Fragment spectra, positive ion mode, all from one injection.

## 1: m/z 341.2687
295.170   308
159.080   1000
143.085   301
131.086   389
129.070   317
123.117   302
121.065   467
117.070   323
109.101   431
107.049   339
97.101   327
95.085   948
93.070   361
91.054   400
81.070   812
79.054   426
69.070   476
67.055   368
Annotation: Ion formula probably C20H37O4+. It comes off at 410 s.
Fragment ions: 67.055 C5H7+ | 69.070 C5H9+ | 79.054 C6H7+ | 81.070 C6H9+ | 91.054 C7H7+ | 93.070 C7H9+ | 95.085 C7H11+ | 97.101 C7H13+ | 107.049 C7H7O+ | 109.101 C8H13+ | 117.070 C9H9+ | 121.065 C8H9O+ | 123.117 C9H15+ | 129.070 C10H9+ | 143.085 C11H11+ | 159.080 C11H11O+

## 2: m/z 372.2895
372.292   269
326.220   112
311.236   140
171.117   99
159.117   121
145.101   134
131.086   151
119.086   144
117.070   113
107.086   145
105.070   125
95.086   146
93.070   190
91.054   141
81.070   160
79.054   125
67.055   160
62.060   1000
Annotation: Level 3: NAE 22:6 | C24H37NO2 | [M+H]+. It comes off at 421 s.
Fragment ions: 62.060 C2H8NO+ | 67.055 C5H7+ | 79.054 C6H7+ | 81.070 C6H9+ | 91.054 C7H7+ | 93.070 C7H9+ | 95.086 C7H11+ | 105.070 C8H9+ | 107.086 C8H11+ | 117.070 C9H9+ | 119.086 C9H11+ | 145.101 C11H13+ | 159.117 C12H15+ | 171.117 C13H15+ | 311.236 C22H31O+ loss of C2H7NO | 372.292 precursor

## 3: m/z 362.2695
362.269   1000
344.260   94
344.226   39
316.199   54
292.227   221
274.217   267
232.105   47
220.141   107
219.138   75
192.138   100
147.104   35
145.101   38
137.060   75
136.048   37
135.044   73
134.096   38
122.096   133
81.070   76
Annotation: Composition C22H36NO3+; not identified further. It comes off at 438 s.
Fragment ions: 81.070 C6H9+ | 122.096 C8H12N+ | 134.096 C9H12N+ | 135.044 C8H7O2+ | 137.060 C8H9O2+ | 145.101 C11H13+ | 147.104 C10H13N+• | 192.138 C12H18NO+ | 219.138 C14H19O2+ | 274.217 C18H28NO+ loss of C4H8O2 | 292.227 C18H30NO2+ loss of C4H6O | 362.269 precursor

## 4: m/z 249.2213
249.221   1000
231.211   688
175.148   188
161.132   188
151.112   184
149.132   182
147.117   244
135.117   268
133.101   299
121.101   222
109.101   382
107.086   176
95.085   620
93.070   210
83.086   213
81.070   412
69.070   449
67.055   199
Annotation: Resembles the [M+H-H2O]+ spectrum of FA 18:3 (m/z 261.2213); the precursor differs by -C. Ion formula C17H29O+. It comes off at 416 s.
Fragment ions: 67.055 C5H7+ | 69.070 C5H9+ | 81.070 C6H9+ | 83.086 C6H11+ | 93.070 C7H9+ | 95.085 C7H11+ | 107.086 C8H11+ | 109.101 C8H13+ | 121.101 C9H13+ | 135.117 C10H15+ | 147.117 C11H15+ | 149.132 C11H17+ | 151.112 C10H15O+ loss of C7H14 | 161.132 C12H17+ loss of C5H12O | 175.148 C13H19+ loss of C4H10O | 231.211 C17H27+ loss of H2O | 249.221 precursor

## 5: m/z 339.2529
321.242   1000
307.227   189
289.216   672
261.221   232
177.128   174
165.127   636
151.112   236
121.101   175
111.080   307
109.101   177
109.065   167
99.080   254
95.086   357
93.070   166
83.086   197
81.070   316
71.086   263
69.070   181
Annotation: C20H35O4+; most likely C20H34O4 as [M+H]+. No structure assigned. It comes off at 427 s.
Fragment ions: 69.070 C5H9+ | 71.086 C5H11+ | 81.070 C6H9+ | 83.086 C6H11+ | 93.070 C7H9+ | 95.086 C7H11+ | 99.080 C6H11O+ | 109.065 C7H9O+ | 109.101 C8H13+ | 111.080 C7H11O+ | 121.101 C9H13+ | 151.112 C10H15O+ | 165.127 C11H17O+ | 177.128 C12H17O+ | 261.221 C18H29O+ loss of C2H6O3 | 289.216 C19H29O2+ loss of CH6O2 | 307.227 C19H31O3+ loss of CH4O | 321.242 C20H33O3+ loss of H2O

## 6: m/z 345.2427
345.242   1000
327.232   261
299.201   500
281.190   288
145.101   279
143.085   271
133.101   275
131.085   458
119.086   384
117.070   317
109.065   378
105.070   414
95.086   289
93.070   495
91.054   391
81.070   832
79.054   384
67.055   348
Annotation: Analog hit: 7-ethenyl-1,4a,7-trimethyl-6-oxo-2,3,4,8,8a,9,10,10a-octahydrophenanthrene-1-carboxylic acid | C=CC1(C)CC2CCC3C(C)(C(=O)O)CCCC3(C)C2=CC1=O | [M+H]+ | delta +28.0313 | +C2H4. Formula C22H32O3, [M+H]+. The link is tentative. It comes off at 414 s.
Fragment ions: 67.055 C5H7+ | 79.054 C6H7+ | 81.070 C6H9+ | 91.054 C7H7+ | 93.070 C7H9+ | 95.086 C7H11+ | 105.070 C8H9+ | 109.065 C7H9O+ | 117.070 C9H9+ | 119.086 C9H11+ | 143.085 C11H11+ | 145.101 C11H13+ | 345.242 precursor

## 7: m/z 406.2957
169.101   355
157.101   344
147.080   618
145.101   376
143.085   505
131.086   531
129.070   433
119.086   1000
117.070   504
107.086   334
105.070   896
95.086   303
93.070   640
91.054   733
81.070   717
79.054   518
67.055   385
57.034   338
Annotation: C24H40NO4+; most likely C24H36O4 as [M+NH4]+. No structure assigned. It comes off at 413 s.
Fragment ions: 57.034 C3H5O+ | 67.055 C5H7+ | 79.054 C6H7+ | 81.070 C6H9+ | 91.054 C7H7+ | 93.070 C7H9+ | 95.086 C7H11+ | 105.070 C8H9+ | 107.086 C8H11+ | 117.070 C9H9+ | 119.086 C9H11+ | 129.070 C10H9+ | 143.085 C11H11+ | 145.101 C11H13+ | 147.080 C10H11O+ | 157.101 C12H13+ | 169.101 C13H13+

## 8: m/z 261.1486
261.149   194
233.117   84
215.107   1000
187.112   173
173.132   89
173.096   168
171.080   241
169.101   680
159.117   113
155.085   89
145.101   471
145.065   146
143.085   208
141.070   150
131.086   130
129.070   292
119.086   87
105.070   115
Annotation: Composition C16H21O3+; not identified further. It comes off at 411 s.
Fragment ions: 105.070 C8H9+ | 119.086 C9H11+ | 129.070 C10H9+ | 141.070 C11H9+ | 143.085 C11H11+ | 145.065 C10H9O+ | 145.101 C11H13+ | 155.085 C12H11+ | 159.117 C12H15+ | 169.101 C13H13+ loss of C3H8O3 | 171.080 C12H11O+ loss of C4H10O2 | 173.096 C12H13O+ loss of C4H8O2 | 173.132 C13H17+ loss of C3H4O3 | 187.112 C13H15O+ loss of C3H6O2 | 215.107 C14H15O2+ loss of C2H6O | 233.117 C14H17O3+ loss of C2H4 | 261.149 precursor

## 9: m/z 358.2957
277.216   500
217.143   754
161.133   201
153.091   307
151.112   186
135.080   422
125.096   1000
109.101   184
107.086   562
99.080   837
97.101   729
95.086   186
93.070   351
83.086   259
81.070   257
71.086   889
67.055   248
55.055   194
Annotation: Composition C20H40NO4+; not identified further. It comes off at 412 s.
Fragment ions: 55.055 C4H7+ | 67.055 C5H7+ | 71.086 C5H11+ | 81.070 C6H9+ | 83.086 C6H11+ | 93.070 C7H9+ | 95.086 C7H11+ | 97.101 C7H13+ | 99.080 C6H11O+ | 107.086 C8H11+ | 109.101 C8H13+ | 125.096 C8H13O+ | 135.080 C9H11O+ | 151.112 C10H15O+ | 153.091 C9H13O2+ | 161.133 C12H17+ | 217.143 C11H21O4+ | 277.216 C18H29O2+ loss of C2H11NO2

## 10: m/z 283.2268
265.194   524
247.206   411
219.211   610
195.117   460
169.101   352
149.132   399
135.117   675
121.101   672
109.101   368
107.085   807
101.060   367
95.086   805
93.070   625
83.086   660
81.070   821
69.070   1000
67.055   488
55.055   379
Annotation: Composition C17H31O3+; not identified further. It comes off at 416 s.
Fragment ions: 55.055 C4H7+ | 67.055 C5H7+ | 69.070 C5H9+ | 81.070 C6H9+ | 83.086 C6H11+ | 93.070 C7H9+ | 95.086 C7H11+ | 101.060 C5H9O2+ | 107.085 C8H11+ | 109.101 C8H13+ | 121.101 C9H13+ | 135.117 C10H15+ | 149.132 C11H17+ | 219.211 C16H27+ loss of CH2O2 + H2O | 247.206 C17H27O+ loss of 2 H2O

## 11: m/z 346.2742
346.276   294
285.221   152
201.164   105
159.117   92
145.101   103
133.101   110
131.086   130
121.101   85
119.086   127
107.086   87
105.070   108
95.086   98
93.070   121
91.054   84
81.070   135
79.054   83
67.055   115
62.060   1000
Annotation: [M+H]+ of NAE 20:5, C22H35NO2 (rule-based lipid annotation). It comes off at 399 s.
Fragment ions: 62.060 C2H8NO+ | 67.055 C5H7+ | 79.054 C6H7+ | 81.070 C6H9+ | 91.054 C7H7+ | 93.070 C7H9+ | 95.086 C7H11+ | 105.070 C8H9+ | 107.086 C8H11+ | 119.086 C9H11+ | 121.101 C9H13+ | 145.101 C11H13+ | 159.117 C12H15+ | 201.164 C15H21+ | 285.221 C20H29O+ loss of C2H7NO | 346.276 precursor

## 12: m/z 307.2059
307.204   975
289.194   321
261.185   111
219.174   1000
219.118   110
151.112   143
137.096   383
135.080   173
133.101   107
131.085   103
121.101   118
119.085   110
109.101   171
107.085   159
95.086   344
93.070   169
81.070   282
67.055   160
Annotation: Ion formula probably C22H27O+. It comes off at 422 s.
Fragment ions: 67.055 C5H7+ | 81.070 C6H9+ | 93.070 C7H9+ | 95.086 C7H11+ | 107.085 C8H11+ | 109.101 C8H13+ | 119.085 C9H11+ | 121.101 C9H13+ | 135.080 C9H11O+ | 137.096 C9H13O+ | 151.112 C10H15O+ | 219.118 C17H15+ loss of C5H12O | 219.174 C15H23O+ loss of C7H4 | 289.194 C22H25+ loss of H2O | 307.204 precursor

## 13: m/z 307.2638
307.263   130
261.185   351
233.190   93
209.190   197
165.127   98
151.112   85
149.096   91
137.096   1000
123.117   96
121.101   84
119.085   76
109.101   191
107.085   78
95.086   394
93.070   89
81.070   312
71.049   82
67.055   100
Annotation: Composition C20H35O2+; not identified further. It comes off at 407 s.
Fragment ions: 67.055 C5H7+ | 71.049 C4H7O+ | 81.070 C6H9+ | 93.070 C7H9+ | 95.086 C7H11+ | 107.085 C8H11+ | 109.101 C8H13+ | 119.085 C9H11+ | 121.101 C9H13+ | 123.117 C9H15+ | 137.096 C9H13O+ | 149.096 C10H13O+ | 151.112 C10H15O+ | 165.127 C11H17O+ | 209.190 C14H25O+ loss of C6H10O | 233.190 C16H25O+ loss of C4H10O | 307.263 precursor

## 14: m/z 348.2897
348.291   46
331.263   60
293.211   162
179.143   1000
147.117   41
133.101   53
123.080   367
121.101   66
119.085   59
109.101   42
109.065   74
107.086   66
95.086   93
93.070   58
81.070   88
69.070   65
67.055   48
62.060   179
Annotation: Composition C22H38NO2+; not identified further. It comes off at 422 s.
Fragment ions: 62.060 C2H8NO+ | 67.055 C5H7+ | 69.070 C5H9+ | 81.070 C6H9+ | 93.070 C7H9+ | 95.086 C7H11+ | 107.086 C8H11+ | 109.065 C7H9O+ | 109.101 C8H13+ | 119.085 C9H11+ | 121.101 C9H13+ | 123.080 C8H11O+ | 147.117 C11H15+ | 179.143 C12H19O+ | 331.263 C22H35O2+ loss of NH3 | 348.291 precursor

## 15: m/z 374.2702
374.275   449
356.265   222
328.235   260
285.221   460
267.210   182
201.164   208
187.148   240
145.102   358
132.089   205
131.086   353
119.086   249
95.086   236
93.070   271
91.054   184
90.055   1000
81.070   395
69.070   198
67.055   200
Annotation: C23H35NO3, [M+H]+: FA 20:5 amide of alanine or an isomer (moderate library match). Double-bond position and branching are not determined. It comes off at 415 s.
Fragment ions: 67.055 C5H7+ | 69.070 C5H9+ | 81.070 C6H9+ | 90.055 C3H8NO2+ | 91.054 C7H7+ | 93.070 C7H9+ | 95.086 C7H11+ | 119.086 C9H11+ | 145.102 C11H13+ | 187.148 C14H19+ | 201.164 C15H21+ | 267.210 C20H27+

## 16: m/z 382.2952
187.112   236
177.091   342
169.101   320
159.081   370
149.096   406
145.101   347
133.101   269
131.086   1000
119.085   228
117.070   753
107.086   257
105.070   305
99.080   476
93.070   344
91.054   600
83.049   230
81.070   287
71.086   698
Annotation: Composition C22H40NO4+; not identified further. It comes off at 418 s.
Fragment ions: 71.086 C5H11+ | 81.070 C6H9+ | 83.049 C5H7O+ | 91.054 C7H7+ | 93.070 C7H9+ | 99.080 C6H11O+ | 105.070 C8H9+ | 107.086 C8H11+ | 117.070 C9H9+ | 119.085 C9H11+ | 145.101 C11H13+ | 149.096 C10H13O+ | 159.081 C11H11O+ | 169.101 C13H13+ | 177.091 C11H13O2+ | 187.112 C13H15O+

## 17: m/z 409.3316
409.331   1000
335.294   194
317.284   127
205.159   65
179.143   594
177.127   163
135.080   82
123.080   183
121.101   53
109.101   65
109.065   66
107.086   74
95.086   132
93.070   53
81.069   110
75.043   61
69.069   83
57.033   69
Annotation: Composition C25H45O4+; not identified further. It comes off at 412 s.
Fragment ions: 57.033 C3H5O+ | 69.069 C5H9+ | 75.043 C3H7O2+ | 81.069 C6H9+ | 93.070 C7H9+ | 95.086 C7H11+ | 107.086 C8H11+ | 109.065 C7H9O+ | 109.101 C8H13+ | 121.101 C9H13+ | 123.080 C8H11O+ | 135.080 C9H11O+ | 177.127 C12H17O+ | 179.143 C12H19O+ | 205.159 C14H21O+ | 317.284 C22H37O+ loss of C3H8O3 | 335.294 C22H39O2+ loss of C3H6O2 | 409.331 precursor

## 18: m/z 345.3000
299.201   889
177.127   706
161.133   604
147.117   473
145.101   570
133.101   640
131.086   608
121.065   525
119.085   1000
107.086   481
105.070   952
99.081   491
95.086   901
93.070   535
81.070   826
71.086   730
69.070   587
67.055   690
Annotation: Ion formula probably C20H41O4+. It comes off at 444 s.
Fragment ions: 67.055 C5H7+ | 69.070 C5H9+ | 71.086 C5H11+ | 81.070 C6H9+ | 93.070 C7H9+ | 95.086 C7H11+ | 99.081 C6H11O+ | 105.070 C8H9+ | 107.086 C8H11+ | 119.085 C9H11+ | 121.065 C8H9O+ | 145.101 C11H13+ | 147.117 C11H15+ | 161.133 C12H17+ | 177.127 C12H17O+

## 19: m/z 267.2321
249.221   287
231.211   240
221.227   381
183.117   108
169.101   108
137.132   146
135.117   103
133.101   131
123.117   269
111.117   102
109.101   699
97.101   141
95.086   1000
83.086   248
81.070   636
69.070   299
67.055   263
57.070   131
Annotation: Composition C17H31O2+; not identified further. It comes off at 417 s.
Fragment ions: 57.070 C4H9+ | 67.055 C5H7+ | 69.070 C5H9+ | 81.070 C6H9+ | 83.086 C6H11+ | 95.086 C7H11+ | 97.101 C7H13+ | 109.101 C8H13+ | 111.117 C8H15+ | 123.117 C9H15+ | 135.117 C10H15+ | 137.132 C10H17+ | 221.227 C16H29+ loss of CH2O2 | 231.211 C17H27+ loss of 2 H2O | 249.221 C17H29O+ loss of H2O

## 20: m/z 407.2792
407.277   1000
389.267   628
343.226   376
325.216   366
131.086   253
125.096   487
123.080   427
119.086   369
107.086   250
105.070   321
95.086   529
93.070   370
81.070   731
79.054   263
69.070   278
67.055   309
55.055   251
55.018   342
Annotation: Composition C24H39O5+; not identified further. It comes off at 399 s.
Fragment ions: 55.018 C3H3O+ | 55.055 C4H7+ | 67.055 C5H7+ | 69.070 C5H9+ | 79.054 C6H7+ | 81.070 C6H9+ | 93.070 C7H9+ | 95.086 C7H11+ | 105.070 C8H9+ | 107.086 C8H11+ | 119.086 C9H11+ | 123.080 C8H11O+ | 125.096 C8H13O+ | 325.216 C22H29O2+ loss of C2H10O3 | 343.226 C22H31O3+ loss of C2H8O2 | 407.277 precursor
Possible structures for C24H40O6 [M+H-H2O]+ (probability): CCCCC(C)(O)CC=CC1C(O)CC(=O)C1CCCCCCC(=O)C(=O)OCC: 0.07 | CCCCC(O)(CO)CC=CC1CCC(=O)C1CCCCCCC(=O)C(=O)OCC: 0.03 | not listed: 0.90

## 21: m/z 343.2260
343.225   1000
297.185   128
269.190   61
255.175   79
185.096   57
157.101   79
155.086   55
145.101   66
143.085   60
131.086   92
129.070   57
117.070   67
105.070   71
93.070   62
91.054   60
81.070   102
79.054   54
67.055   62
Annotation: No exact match. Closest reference: FA 20:5;O ([M+H-H2O]+ 301.2162), shifted by +42.0106 (+C2H2O). Ion formula C22H31O3+. The scaffold is a hypothesis. It comes off at 415 s.
Fragment ions: 67.055 C5H7+ | 79.054 C6H7+ | 81.070 C6H9+ | 91.054 C7H7+ | 93.070 C7H9+ | 105.070 C8H9+ | 117.070 C9H9+ | 129.070 C10H9+ | 143.085 C11H11+ | 145.101 C11H13+ | 155.086 C12H11+ | 157.101 C12H13+ | 185.096 C13H13O+ | 255.175 C18H23O+ loss of C4H8O2 | 297.185 C20H25O2+ loss of C2H6O | 343.225 precursor

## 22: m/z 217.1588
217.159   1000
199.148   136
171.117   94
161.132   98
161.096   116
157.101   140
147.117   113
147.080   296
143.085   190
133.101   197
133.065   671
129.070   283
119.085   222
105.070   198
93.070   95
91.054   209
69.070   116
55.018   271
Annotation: Composition C15H21O+; not identified further. It comes off at 418 s.
Fragment ions: 55.018 C3H3O+ | 69.070 C5H9+ | 91.054 C7H7+ | 93.070 C7H9+ | 105.070 C8H9+ | 119.085 C9H11+ loss of C6H10O | 129.070 C10H9+ loss of C5H12O | 133.065 C9H9O+ loss of C6H12 | 143.085 C11H11+ loss of C4H10O | 147.080 C10H11O+ loss of C5H10 | 147.117 C11H15+ loss of C4H6O | 157.101 C12H13+ loss of C3H8O | 161.096 C11H13O+ loss of C4H8 | 161.132 C12H17+ loss of C3H4O | 171.117 C13H15+ loss of C2H6O | 199.148 C15H19+ loss of H2O | 217.159 precursor

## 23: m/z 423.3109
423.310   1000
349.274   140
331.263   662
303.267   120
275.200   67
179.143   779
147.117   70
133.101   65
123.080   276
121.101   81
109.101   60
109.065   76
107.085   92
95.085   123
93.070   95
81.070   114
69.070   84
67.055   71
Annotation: Composition C25H43O5+; not identified further. It comes off at 447 s.
Fragment ions: 67.055 C5H7+ | 69.070 C5H9+ | 81.070 C6H9+ | 93.070 C7H9+ | 95.085 C7H11+ | 107.085 C8H11+ | 109.065 C7H9O+ | 109.101 C8H13+ | 121.101 C9H13+ | 123.080 C8H11O+ | 147.117 C11H15+ | 179.143 C12H19O+ | 275.200 C18H27O2+ | 303.267 C21H35O+ | 331.263 C22H35O2+ loss of C3H8O3 | 349.274 C22H37O3+ loss of C3H6O2 | 423.310 precursor

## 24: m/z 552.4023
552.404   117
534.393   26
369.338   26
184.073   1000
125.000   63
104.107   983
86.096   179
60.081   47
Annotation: LPC 20:0, C28H58NO7P, [M+H]+; lysophosphatidylcholine by its class-specific fragments. It comes off at 428 s.
Fragment ions: 60.081 C3H10N+ | 86.096 C5H12N+ | 104.107 C5H14NO+ | 125.000 C2H6O4P+ | 184.073 C5H15NO4P+ | 552.404 precursor

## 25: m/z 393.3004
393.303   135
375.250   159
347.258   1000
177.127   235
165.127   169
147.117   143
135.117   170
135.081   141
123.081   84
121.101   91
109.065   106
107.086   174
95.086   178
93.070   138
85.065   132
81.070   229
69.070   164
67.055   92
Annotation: Ion formula probably C24H41O4+. It comes off at 406 s.
Fragment ions: 67.055 C5H7+ | 69.070 C5H9+ | 81.070 C6H9+ | 85.065 C5H9O+ | 93.070 C7H9+ | 95.086 C7H11+ | 107.086 C8H11+ | 109.065 C7H9O+ | 121.101 C9H13+ | 123.081 C8H11O+ | 135.081 C9H11O+ | 135.117 C10H15+ | 147.117 C11H15+ | 165.127 C11H17O+ | 177.127 C12H17O+ | 347.258 C22H35O3+ loss of C2H6O | 393.303 precursor

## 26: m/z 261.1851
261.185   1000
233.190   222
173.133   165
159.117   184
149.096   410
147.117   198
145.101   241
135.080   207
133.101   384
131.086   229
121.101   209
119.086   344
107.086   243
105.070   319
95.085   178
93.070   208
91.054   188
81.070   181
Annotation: Composition C17H25O2+; not identified further. It comes off at 406 s.
Fragment ions: 81.070 C6H9+ | 91.054 C7H7+ | 93.070 C7H9+ | 95.085 C7H11+ | 105.070 C8H9+ | 107.086 C8H11+ | 119.086 C9H11+ | 121.101 C9H13+ | 135.080 C9H11O+ | 145.101 C11H13+ | 147.117 C11H15+ | 149.096 C10H13O+ | 159.117 C12H15+ | 173.133 C13H17+ loss of C4H8O2 | 233.190 C16H25O+ loss of CO | 261.185 precursor

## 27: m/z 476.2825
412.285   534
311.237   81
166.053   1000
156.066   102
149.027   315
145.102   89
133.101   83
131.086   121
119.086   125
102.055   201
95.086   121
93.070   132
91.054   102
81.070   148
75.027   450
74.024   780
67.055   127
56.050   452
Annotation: C27H42NO4S+; most likely C27H41NO4S as [M+H]+. No structure assigned. Class: Carboxylic acids and derivatives. It comes off at 394 s.
Fragment ions: 56.050 C3H6N+ | 67.055 C5H7+ | 74.024 C2H4NO2+ | 75.027 C3H7S+ | 81.070 C6H9+ | 91.054 C7H7+ | 93.070 C7H9+ | 95.086 C7H11+ | 102.055 C4H8NO2+ | 119.086 C9H11+ | 145.102 C11H13+ | 149.027 C5H9O3S+ | 156.066 C7H10NO3+ | 166.053 C5H12NO3S+ | 311.237 C22H31O+ | 412.285 C26H38NO3+ loss of CH4OS

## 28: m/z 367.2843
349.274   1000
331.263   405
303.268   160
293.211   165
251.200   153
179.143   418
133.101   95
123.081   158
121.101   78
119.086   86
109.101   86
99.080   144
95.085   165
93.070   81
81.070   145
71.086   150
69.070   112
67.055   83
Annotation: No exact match. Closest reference: FA 18:2;O ([M+H]+ 297.2424), shifted by +70.0419 (+C4H6O). Ion C22H39O4+, neutral C22H38O4. The scaffold is a hypothesis. It comes off at 403 s.
Fragment ions: 81.070 C6H9+ | 93.070 C7H9+ | 95.085 C7H11+ | 99.080 C6H11O+ | 109.101 C8H13+ | 119.086 C9H11+ | 121.101 C9H13+ | 179.143 C12H19O+ | 251.200 C16H27O2+ | 293.211 C18H29O3+ loss of C4H10O | 303.268 C21H35O+ loss of CH2O2 + H2O | 331.263 C22H35O2+ loss of 2 H2O | 349.274 C22H37O3+ loss of H2O

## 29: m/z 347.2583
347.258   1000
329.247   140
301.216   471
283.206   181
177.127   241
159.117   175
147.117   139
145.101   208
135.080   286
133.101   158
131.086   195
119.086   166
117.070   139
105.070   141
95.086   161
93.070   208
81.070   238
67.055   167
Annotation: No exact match. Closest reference: FA 20:5 ethyl ester ([M+H]+ 331.2632), shifted by +15.9949 (+O). So [M+H]+ of C22H34O3. The scaffold is a hypothesis. It comes off at 414 s.
Fragment ions: 67.055 C5H7+ | 81.070 C6H9+ | 93.070 C7H9+ | 95.086 C7H11+ | 105.070 C8H9+ | 117.070 C9H9+ | 119.086 C9H11+ | 135.080 C9H11O+ | 145.101 C11H13+ | 147.117 C11H15+ | 159.117 C12H15+ | 177.127 C12H17O+ | 283.206 C20H27O+ loss of C2H8O2 | 301.216 C20H29O2+ loss of C2H6O | 347.258 precursor

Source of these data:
Source given for the study: environmental samples
Instrument: Q Exactive
Method: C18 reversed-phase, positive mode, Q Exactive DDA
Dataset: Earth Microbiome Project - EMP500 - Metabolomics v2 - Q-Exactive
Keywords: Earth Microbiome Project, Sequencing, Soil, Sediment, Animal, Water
